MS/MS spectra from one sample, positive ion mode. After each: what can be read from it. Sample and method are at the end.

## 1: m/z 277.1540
> 20 %	157.076 [C10H9N2+] / 232.133 [C14H18NO2+ (loss of CH3NO)] / 277.154 [C15H21N2O3+ precursor]
≤ 20 %	87.044 [C4H7O2+] / 95.049 / 105.070 [C8H9+] / 107.085 [C8H11+] / 109.065 [C7H9O+] / 119.085 [C9H11+] / 121.065 [C8H9O+] / 124.075 [C7H10NO+] / 133.101 [C10H13+] / 135.080 / 143.085 / 145.101 [C11H13+] / 147.116 [C11H15+] / 151.111 [C10H15O+] / 157.100 / 158.060 / 159.117 [C12H15+] / 161.096 [C11H13O+] / 161.132 [C12H17+] / 162.127 / 171.116 [C13H15+] / 175.087 [C10H11N2O+] / 176.143 [C12H18N+] / 187.111 [C13H15O+ (loss of C2H6N2O2)] / 189.127 [C13H17O+ (loss of C2H4N2O2)] / 190.122 [C12H16NO+ (loss of C3H5NO2)] / 204.138 [C13H18NO+ (loss of C2H3NO2)] / 217.097 [C12H13N2O2+ (loss of C3H8O)] / 235.110 / 245.129 / 259.106 / 259.142 / 260.126
Result: C15H21N2O3+; most likely C15H20N2O3 as [M+H]+. No structure assigned. Estimated probability 0.87. RT = 259 s

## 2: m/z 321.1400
> 20 %	164.070 [C9H10NO2+] / 182.081 [C9H12NO3+]
≤ 20 %	93.070 / 94.065 / 95.049 / 105.070 / 107.085 / 119.085 / 122.060 [C7H8NO+] / 135.080 / 136.075 [C8H10NO+] / 138.091 / 145.101 / 157.100 / 159.116 / 161.096 / 173.096 / 187.111 / 197.097 / 211.111 / 213.126 / 215.106 / 229.121 / 230.117 / 239.107 / 257.114 / 257.151 / 258.112 / 275.131 / 285.116 / 285.150 / 286.107 / 303.130 [C11H19N4O6+ (loss of H2O)] / 303.165 / 304.116 / 321.139 [C11H21N4O7+ precursor]
Result: Best formula C11H20N4O7 as [M+H]+; not identified further. RT = 257 s

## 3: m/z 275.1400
> 20 %	230.117 [C14H16NO2+ (loss of CH3NO)] / 275.138 [C15H19N2O3+ precursor]
≤ 20 %	93.070 [C7H9+] / 95.085 [C7H11+] / 105.070 [C8H9+] / 119.085 [C9H11+] / 122.060 [C7H8NO+] / 133.101 [C10H13+] / 136.075 [C8H10NO+] / 137.060 [C8H9O2+] / 143.085 [C11H11+] / 145.101 [C11H13+] / 147.116 [C11H15+] / 157.101 [C12H13+] / 159.081 [C11H11O+] / 159.117 [C12H15+] / 161.096 [C11H13O+] / 161.133 [C12H17+] / 169.101 [C13H13+] / 173.095 [C12H13O+] / 187.110 / 188.106 [C12H14NO+ (loss of C3H5NO2)] / 190.122 [C12H16NO+ (loss of C3H3NO2)] / 202.123 [C13H16NO+ (loss of C2H3NO2)] / 204.138 [C13H18NO+ (loss of C2HNO2)] / 205.097 [C11H13N2O2+ (loss of C4H6O)] / 228.089 / 229.097 [C13H13N2O2+ (loss of C2H6O)] / 231.113 [C13H15N2O2+ (loss of C2H4O)] / 231.150 / 232.133 [C14H18NO2+ (loss of HNCO)] / 240.130 / 242.104 [C14H14N2O2+•] / 257.091 / 257.127 [C15H17N2O2+ (loss of H2O)] / 258.112 [C15H16NO3+ (loss of NH3)]
Result: The ion is C15H19N2O3+. Estimated probability 0.98. RT = 253 s
